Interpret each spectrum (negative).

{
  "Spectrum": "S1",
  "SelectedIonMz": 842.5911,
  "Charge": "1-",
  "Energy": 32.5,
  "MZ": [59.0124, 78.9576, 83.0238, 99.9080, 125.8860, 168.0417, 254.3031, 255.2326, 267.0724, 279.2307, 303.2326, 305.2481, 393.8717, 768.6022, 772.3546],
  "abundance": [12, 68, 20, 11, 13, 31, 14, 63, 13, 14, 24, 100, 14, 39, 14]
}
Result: Ion C46H85NO10P-, likely [M+HCOO]- of C45H84NO8P; structure open. Class: Glycerophospholipids. It comes off at 3.4 min.
Peak formulas, by exact mass: 168.0417 = C4H11NO4P- | 255.2326 = C16H31O2- | 303.2326 = C20H31O2- | 305.2481 = C20H33O2- | 768.6022 = C45H85O7P-•

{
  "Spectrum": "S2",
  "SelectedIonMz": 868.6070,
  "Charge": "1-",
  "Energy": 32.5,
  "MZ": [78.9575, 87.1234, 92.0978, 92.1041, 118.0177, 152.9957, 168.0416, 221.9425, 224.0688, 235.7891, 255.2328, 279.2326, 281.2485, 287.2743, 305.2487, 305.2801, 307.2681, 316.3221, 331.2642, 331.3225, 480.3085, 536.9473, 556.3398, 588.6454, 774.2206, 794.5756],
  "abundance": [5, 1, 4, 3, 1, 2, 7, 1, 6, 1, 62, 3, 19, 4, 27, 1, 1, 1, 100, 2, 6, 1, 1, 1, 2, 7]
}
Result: The ion is C48H87NO10P-. Class: Glycerophospholipids. It comes off at 3.4 min.
Peak formulas, by exact mass: 168.0416 = C4H11NO4P- | 224.0688 = C7H15NO5P- | 255.2328 = C16H31O2- | 480.3085 = C23H47NO7P-

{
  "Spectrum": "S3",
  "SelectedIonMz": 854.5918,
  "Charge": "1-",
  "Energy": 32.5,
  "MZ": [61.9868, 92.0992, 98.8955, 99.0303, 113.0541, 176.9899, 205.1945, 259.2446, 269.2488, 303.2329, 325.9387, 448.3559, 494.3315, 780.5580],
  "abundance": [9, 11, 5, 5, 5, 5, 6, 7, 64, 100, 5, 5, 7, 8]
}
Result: Ion C47H85NO10P-, likely [M+CH3COO]- of C45H82NO8P; structure open. Class: Glycerophospholipids. It comes off at 3.4 min.
Peak formulas, by exact mass: 205.1945 = C15H25- | 448.3559 = C31H46NO-

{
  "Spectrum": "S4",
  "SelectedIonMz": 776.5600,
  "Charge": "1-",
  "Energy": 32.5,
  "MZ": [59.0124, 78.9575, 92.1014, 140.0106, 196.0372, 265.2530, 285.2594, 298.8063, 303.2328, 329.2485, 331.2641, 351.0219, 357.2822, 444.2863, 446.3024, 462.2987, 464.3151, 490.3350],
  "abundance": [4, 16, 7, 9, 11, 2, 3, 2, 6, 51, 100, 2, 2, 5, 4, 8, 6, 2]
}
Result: Ion C45H79NO7P-, likely [M-H]- of C45H80NO7P; structure open. Class: Glycerophospholipids. It comes off at 3.5 min.
Peak formulas, by exact mass: 140.0106 = C2H7NO4P- | 196.0372 = C5H11NO5P- | 444.2863 = C23H43NO5P- | 446.3024 = C23H45NO5P-

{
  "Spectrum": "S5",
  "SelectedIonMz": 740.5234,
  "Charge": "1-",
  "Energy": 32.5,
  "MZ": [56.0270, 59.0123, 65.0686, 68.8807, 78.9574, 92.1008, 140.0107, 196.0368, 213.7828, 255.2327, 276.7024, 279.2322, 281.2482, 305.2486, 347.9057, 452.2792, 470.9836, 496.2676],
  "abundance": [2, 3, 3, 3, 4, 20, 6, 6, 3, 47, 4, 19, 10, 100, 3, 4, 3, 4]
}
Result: Level 3: PE 16:0_20:3 | C41H76NO8P | [M-H]-. It comes off at 3.4 min.
Peak formulas, by exact mass: 140.0107 = C2H7NO4P- | 196.0368 = C5H11NO5P- | 255.2327 = C16H31O2- | 279.2322 = C18H31O2- | 281.2482 = C18H33O2-

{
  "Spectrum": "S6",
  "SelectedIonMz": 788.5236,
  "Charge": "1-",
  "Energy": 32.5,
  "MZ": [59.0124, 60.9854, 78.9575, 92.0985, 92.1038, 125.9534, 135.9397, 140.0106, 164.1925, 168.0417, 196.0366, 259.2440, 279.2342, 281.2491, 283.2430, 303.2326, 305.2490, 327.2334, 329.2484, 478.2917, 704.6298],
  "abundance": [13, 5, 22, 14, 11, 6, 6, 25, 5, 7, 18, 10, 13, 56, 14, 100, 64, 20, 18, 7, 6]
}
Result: PE 20:3_20:4, C45H76NO8P, [M-H]-; phosphatidylethanolamine by its class-specific fragments. Chain lengths come from the fragments; sn-positions and double-bond positions are open. It comes off at 3.3 min.
Peak formulas, by exact mass: 140.0106 = C2H7NO4P- | 168.0417 = C4H11NO4P- | 196.0366 = C5H11NO5P- | 303.2326 = C20H31O2- | 478.2917 = C23H45NO7P-

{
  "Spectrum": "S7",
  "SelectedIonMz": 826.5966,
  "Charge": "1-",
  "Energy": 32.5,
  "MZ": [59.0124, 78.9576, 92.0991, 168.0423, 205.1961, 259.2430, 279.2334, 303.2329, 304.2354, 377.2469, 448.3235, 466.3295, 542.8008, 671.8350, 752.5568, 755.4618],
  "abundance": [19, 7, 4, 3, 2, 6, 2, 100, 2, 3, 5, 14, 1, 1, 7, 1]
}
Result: Ion C46H85NO9P-, likely [M+CH3COO]- of C44H82NO7P; structure open. Class: Glycerophospholipids. It comes off at 3.4 min.
Peak formulas, by exact mass: 259.2430 = C19H31- | 466.3295 = C23H49NO6P- | 752.5568 = C43H79NO7P- loss of C3H6O2

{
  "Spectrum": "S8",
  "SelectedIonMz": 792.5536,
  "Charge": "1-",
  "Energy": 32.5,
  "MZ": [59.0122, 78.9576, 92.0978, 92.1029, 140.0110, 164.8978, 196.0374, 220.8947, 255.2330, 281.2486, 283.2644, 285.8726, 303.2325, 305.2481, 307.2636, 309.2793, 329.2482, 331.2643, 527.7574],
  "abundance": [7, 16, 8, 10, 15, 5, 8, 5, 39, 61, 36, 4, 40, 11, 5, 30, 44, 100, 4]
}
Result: [M-H]- of PE 40:5, C45H80NO8P (rule-based lipid annotation). Sum composition; the individual chains are not resolved. It comes off at 3.4 min.
Peak formulas, by exact mass: 140.0110 = C2H7NO4P- | 196.0374 = C5H11NO5P- | 303.2325 = C20H31O2- | 305.2481 = C20H33O2- | 307.2636 = C20H35O2- | 309.2793 = C20H37O2- | 329.2482 = C22H33O2-

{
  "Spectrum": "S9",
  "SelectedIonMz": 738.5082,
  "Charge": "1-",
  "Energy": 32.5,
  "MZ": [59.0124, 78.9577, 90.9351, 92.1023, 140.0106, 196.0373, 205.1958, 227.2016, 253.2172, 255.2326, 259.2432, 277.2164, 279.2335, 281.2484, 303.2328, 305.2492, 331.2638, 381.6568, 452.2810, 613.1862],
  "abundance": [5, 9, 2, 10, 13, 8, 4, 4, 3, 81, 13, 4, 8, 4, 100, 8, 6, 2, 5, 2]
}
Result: [M-H]- of PE 16:0_20:4, C41H74NO8P (rule-based lipid annotation). It comes off at 3.3 min.
Peak formulas, by exact mass: 140.0106 = C2H7NO4P- | 196.0373 = C5H11NO5P- | 255.2326 = C16H31O2- | 331.2638 = C22H35O2-

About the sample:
Source: Homo sapiens
Instrument: Thermo Q Exactive Orbitrap
Preparation in this study: 10 million reticulocytes extracted in cold MeOH:MeCN:H2O (5:3:2); UHPLC-MS on Thermo Q Exactive, positive and negative polarity, metabolomics and lipidomics; LipidSearch for lipids.
This injection: material: cultured CD34+-derived reticulocytes; method: lipidomics, negative mode; extract: MeOH:MeCN:H2O (5:3:2)
Data set: Complete absence of GLUT1 does not impair human terminal erythroid differentiation
